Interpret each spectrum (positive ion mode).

{"Spectrum": "S1", "PrecMz": 173.1324, "Z": "1+", "ms2": [[86.0965,6],[90.9032,33],[100.1121,74],[119.0855,58,"C9H11+"],[128.1435,46],[129.0698,7,"C10H9+"],[131.0856,131,"C10H11+"],[131.9297,24],[143.0854,19,"C11H11+"],[144.0934,16,"C11H12+•"],[145.1013,144,"C11H13+"],[149.9406,77],[150.0141,6],[158.1091,146,"C12H14+•"],[171.1165,19],[173.1325,999,"C13H17+ precursor"]]}
Composition C13H17+; not identified further. Estimated probability 1.00. It comes off at 5.6 min.

{"Spectrum": "S2", "PrecMz": 118.0973, "Z": "1+", "ms2": [[75.0442,201],[76.0759,988,"C3H10NO+"],[100.0392,73],[100.0756,101],[101.0235,32],[101.0597,157],[101.0709,46,"C4H9N2O+"],[118.0971,999,"C4H12N3O+ precursor"]]}
Ion C4H12N3O+, likely [M+H]+ of C4H11N3O; structure open. Estimated probability 0.94. It comes off at 0.3 min.
Chance of each structure for C4H11N3O [M+H]+: 2-(3-hydroxypropyl)guanidine, N=C(N)NCCCO: 19%; 1-(2-hydroxyethyl)-1-methylguanidine, CN(CCO)C(=N)N: 15%; something else: 66%

{"Spectrum": "S3", "PrecMz": 302.1954, "Z": "1+", "ms2": [[84.0445,216,"C4H6NO+"],[100.0393,126,"C4H6NO2+"],[102.0549,155,"C4H8NO2+"],[126.0550,80,"C6H8NO2+"],[154.0499,168,"C7H8NO3+"],[156.1020,125,"C8H14NO2+"],[158.1176,999,"C8H16NO2+"],[172.0601,38],[228.1230,751,"C11H18NO4+"],[274.2013,174,"C14H28NO4+"]]}
Ion C15H28NO5+, likely [M+H]+ of C15H27NO5; structure open. Estimated probability 0.88. It comes off at 4.3 min.

{"Spectrum": "S4", "PrecMz": 398.2318, "Z": "1+", "ms2": [[83.0492,31],[95.0492,66,"C6H7O+"],[107.0856,155,"C8H11+"],[113.0597,78,"C6H9O2+"],[119.0855,999,"C9H11+"],[120.0889,126],[133.0648,342,"C9H9O+"],[134.0681,205],[135.0804,504,"C9H11O+"],[136.0843,87],[157.1012,90,"C12H13+"],[173.1335,31],[177.0915,148,"C11H13O2+"],[183.1173,65,"C14H15+"],[247.1328,104,"C15H19O3+"],[356.0818,281],[370.0270,38]]}
Ion C24H32NO4+, likely [M+NH4]+ of C24H28O4; structure open. Estimated probability 0.85. It comes off at 5.7 min.

{"Spectrum": "S5", "PrecMz": 464.2499, "Z": "1+", "ms2": [[86.0602,34],[86.0965,122,"C5H12N+"],[120.0808,999,"C8H10N+"],[143.1178,49,"C7H15N2O+"],[165.1022,338,"C9H13N2O+"],[186.0898,36],[242.0808,60,"C14H12NO3+"],[259.1075,126,"C14H15N2O3+"],[276.1341,316,"C14H18N3O3+"],[299.1704,47,"C13H23N4O4+"],[333.1549,36],[464.2482,33,"C22H34N5O6+ precursor"]]}
Ion C22H34N5O6+, likely [M+H]+ of C22H33N5O6; structure open. Estimated probability 0.99. It comes off at 2.2 min.

{"Spectrum": "S6", "PrecMz": 577.4822, "Z": "1+", "ms2": [[81.0700,929,"C6H9+"],[83.0856,412,"C6H11+"],[93.0699,433,"C7H9+"],[95.0855,999,"C7H11+"],[97.1012,570,"C7H13+"],[107.0856,354,"C8H11+"],[109.1013,482,"C8H13+"],[111.1167,334,"C8H15+"],[119.0858,275,"C9H11+"],[121.1012,733,"C9H13+"],[123.1170,291,"C9H15+"],[133.1011,221,"C10H13+"],[135.1167,242,"C10H15+"],[139.1118,572,"C9H15O+"],[147.1169,227,"C11H15+"],[161.1327,247,"C12H17+"],[203.1276,291,"C10H19O4+"],[279.2320,331,"C18H31O2+"],[391.3577,453,"C26H47O2+"],[541.4600,357,"C36H61O3+"],[559.4720,751,"C36H63O4+"],[577.4814,560,"C36H65O5+ precursor"]]}
Composition C36H65O5+; not identified further. Estimated probability 0.94. It comes off at 7.2 min.

{"Spectrum": "S7", "PrecMz": 366.1523, "Z": "1+", "ms2": [[81.0697,11,"C6H9+"],[89.0599,82],[119.0861,12,"C9H11+"],[133.0649,13,"C9H9O+"],[133.0854,18],[195.1230,43],[204.0484,14,"C11H10NOS+"],[211.9433,10],[216.0457,10],[290.1190,13],[323.0965,35,"C19H17NO2S+•"],[324.1063,46,"C19H18NO2S+"],[348.1467,135],[351.1288,197,"C21H21NO2S+•"],[366.1525,999,"C22H24NO2S+ precursor"]]}
Composition C22H24NO2S+; not identified further. Another ion of the same compound would help confirm this. Estimated probability 0.90. It comes off at 5.4 min.

{"Spectrum": "S8", "PrecMz": 247.1325, "Z": "1+", "ms2": [[79.0544,999,"C6H7+"],[97.0648,231,"C6H9O+"],[107.0855,354,"C8H11+"],[124.0871,232],[133.0647,292,"C9H9O+"],[151.0755,453,"C9H11O2+"],[247.1308,37,"C15H19O3+ precursor"]]}
Composition C15H19O3+; not identified further. Estimated probability 1.00. It comes off at 3.5 min.

{"Spectrum": "S9", "PrecMz": 430.2584, "Z": "1+", "ms2": [[119.0855,280,"C9H11+"],[133.0647,999,"C9H9O+"],[216.1231,66,"C10H18NO4+"],[251.1276,148,"C14H19O4+"],[372.1675,118]]}
Tentative composition C25H36NO5+. Estimated probability 0.66. It comes off at 5.2 min.

{"Spectrum": "S10", "PrecMz": 634.6238, "Z": "1+", "ms2": [[307.3103,364,"C20H39N2+"],[308.2943,999,"C20H38NO+"],[325.3210,237,"C20H41N2O+"],[589.5662,228,"C38H73N2O2+"]]}
Tentative composition C40H80N3O2+. Estimated probability 0.68. It comes off at 9.2 min.

{"Spectrum": "S11", "PrecMz": 390.2481, "Z": "1+", "ms2": [[81.0701,51,"C6H9+"],[84.0809,59,"C5H10N+"],[102.0914,999,"C5H12NO+"],[123.1168,168,"C9H15+"],[128.1069,39],[146.1176,61,"C7H16NO2+"],[189.0753,38],[390.2492,574,"C19H36NO7+ precursor"]]}
Tentative composition C19H36NO7+. Estimated probability 0.71. It comes off at 1.6 min.

{"Spectrum": "S12", "PrecMz": 324.2741, "Z": "1+", "ms2": [[95.0490,347,"C6H7O+"],[101.0597,61,"C5H9O2+"],[113.0594,56,"C6H9O2+"],[115.1119,519,"C7H15O+"],[117.0909,329,"C6H13O2+"],[145.0860,170,"C7H13O3+"],[173.1536,999,"C10H21O2+"],[202.8643,52],[232.9275,79],[307.2475,442,"C16H35O5+"]]}
Ion C16H38NO5+, likely [M+NH4]+ of C16H34O5; structure open. Estimated probability 0.95. It comes off at 4.2 min.
Chance of each structure for C16H34O5 [M+NH4]+: CCCCOCC(C)OCC(C)OCC(C)OCC(C)O: 45%; 3-[3-[3-(3-butoxypropoxy)propoxy]propoxy]propan-1-ol, CCCCOCCCOCCCOCCCOCCCO: 16%; 2-[2-[2-(2-butoxypropoxy)propoxy]propoxy]propan-1-ol, CCCCOC(C)COC(C)COC(C)COC(C)CO: 4%; something else: 35%

{"Spectrum": "S13", "PrecMz": 548.5394, "Z": "1+", "ms2": [[82.0653,49,"C5H8N+"],[236.2372,137,"C16H30N+"],[252.2683,90,"C17H34N+"],[264.2684,999,"C18H34N+"],[282.2788,109,"C18H36NO+"],[548.5403,42,"C36H70NO2+ precursor"]]}
[M+H-H2O]+ of Cer 18:1;O2/18:0, C36H71NO3 (rule-based lipid annotation). It comes off at 9.2 min.

{"Spectrum": "S14", "PrecMz": 454.2921, "Z": "1+", "ms2": [[81.0700,36],[85.1013,36],[95.0857,46,"C7H11+"],[119.0856,133,"C9H11+"],[155.0105,64,"C3H8O5P+"],[282.2787,140,"C18H36NO+"],[313.2733,999,"C19H37O3+"],[393.2411,44,"C19H38O6P+"]]}
Lipid: LPE 16:0 (C21H44NO7P, [M+H]+). It comes off at 5.0 min.

{"Spectrum": "S15", "PrecMz": 497.3368, "Z": "1+", "ms2": [[89.0598,65],[103.0391,142,"C4H7O3+"],[107.0488,136,"C7H7O+"],[133.0861,65],[149.0598,116,"C9H9O2+"],[163.1122,94,"C11H15O+"],[181.0970,999,"C9H13N2O2+"],[219.1745,89,"C15H23O+"],[237.1597,538,"C13H21N2O2+"],[329.1499,305,"C18H21N2O4+"],[385.2124,121,"C22H29N2O4+"]]}
Level 4: C30H44N2O4 | [M+H]+. It comes off at 6.0 min.

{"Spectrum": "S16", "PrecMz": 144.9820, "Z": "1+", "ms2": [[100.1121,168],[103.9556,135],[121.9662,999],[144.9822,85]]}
Unknown. It comes off at 5.5 min.

{"Spectrum": "S17", "PrecMz": 1076.0304, "Z": "1+", "ms2": [[252.2684,89,"C17H34N+"],[264.2685,999,"C18H34N+"],[282.2790,105,"C18H36NO+"],[502.4978,39],[520.5085,245]]}
Composition C68H135N2O6+; not identified further. Likely class: Sphingolipids. Estimated probability 1.00. It comes off at 8.5 min.

{"Spectrum": "S18", "PrecMz": 159.1167, "Z": "1+", "ms2": [[88.9683,9],[91.0543,20,"C7H7+"],[99.0441,27],[105.0698,119,"C8H9+"],[107.9503,10],[114.0550,72],[114.0913,16],[117.0699,94,"C9H9+"],[119.0855,130,"C9H11+"],[125.9607,19],[128.9507,50],[129.0698,73,"C10H9+"],[130.0774,25],[131.0855,248,"C10H11+"],[135.9456,38],[143.0848,17,"C11H11+"],[144.0933,304,"C11H12+•"],[146.9612,35],[153.9561,19],[157.1014,46],[159.1169,999,"C12H15+ precursor"]]}
Composition C12H15+; not identified further. Estimated probability 0.92. It comes off at 2.8 min.

{"Spectrum": "S19", "PrecMz": 394.3061, "Z": "1+", "ms2": [[89.0710,348,"C3H9N2O+"],[107.0489,71,"C7H7O+"],[149.0598,134,"C9H9O2+"],[163.1113,64,"C11H15O+"],[181.0972,602,"C9H13N2O2+"],[219.1749,98,"C15H23O+"],[237.1235,999,"C12H17N2O3+"],[237.1587,168,"C13H21N2O2+"],[293.1857,338,"C16H25N2O3+"]]}
Tentative composition C22H40N3O3+. Estimated probability 0.66. It comes off at 4.2 min.

{"Spectrum": "S20", "PrecMz": 189.1272, "Z": "1+", "ms2": [[119.0856,207,"C9H11+"],[145.1012,999,"C11H13+"],[156.0932,34],[161.1324,50,"C12H17+"],[171.1168,55,"C13H15+"],[189.1274,417,"C13H17O+ precursor"]]}
Composition C13H17O+; not identified further. Estimated probability 0.99. It comes off at 5.8 min.

{"Spectrum": "S21", "PrecMz": 549.2655, "Z": "1+", "ms2": [[86.0602,60,"C4H8NO+"],[86.0965,101,"C5H12N+"],[116.0705,91,"C5H10NO2+"],[136.0757,999,"C8H10NO+"],[171.0764,32],[173.0925,39],[177.1024,48,"C10H13N2O+"],[197.1286,70,"C10H17N2O2+"],[205.0974,59,"C11H13N2O2+"],[221.0924,56,"C11H13N2O3+"],[223.1077,191,"C11H15N2O3+"],[225.1231,66,"C11H17N2O3+"],[238.1183,79,"C11H16N3O3+"],[251.1024,58,"C12H15N2O4+"],[312.1549,58,"C14H22N3O5+"],[429.2131,77,"C22H29N4O5+"],[447.2240,48,"C22H31N4O6+"],[457.2069,43,"C23H29N4O6+"]]}
Ion C25H37N6O8+, likely [M+H]+ of C25H36N6O8; structure open. Estimated probability 0.90. It comes off at 2.0 min.

{"Spectrum": "S22", "PrecMz": 642.5667, "Z": "1+", "ms2": [[81.0700,293,"C6H9+"],[83.0856,347,"C6H11+"],[95.0856,362,"C7H11+"],[97.1012,574,"C7H13+"],[107.0855,146,"C8H11+"],[109.1012,228,"C8H13+"],[111.1168,283,"C8H15+"],[119.0855,999,"C9H11+"],[123.1167,245,"C9H15+"],[125.1327,142,"C9H17+"],[133.1012,176,"C10H13+"],[135.1169,138,"C10H15+"],[147.1169,167,"C11H15+"],[161.1328,160,"C12H17+"],[165.1275,167,"C11H17O+"],[179.1428,149,"C12H19O+"],[211.2058,231,"C14H27O+"],[245.2264,521,"C18H29+"],[263.2369,786,"C18H31O+"],[281.2475,596,"C18H33O2+"],[299.2578,819,"C18H35O3+"],[357.2642,278,"C20H37O5+"]]}
Tentative composition C38H76NO6+. Estimated probability 0.60. It comes off at 7.4 min.

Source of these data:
Sample origin: Homo sapiens
Acquired on: Q Exactive
Run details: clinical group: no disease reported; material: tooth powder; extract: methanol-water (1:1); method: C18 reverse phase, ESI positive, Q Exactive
Dataset: phase2 1000 teeth
Accession: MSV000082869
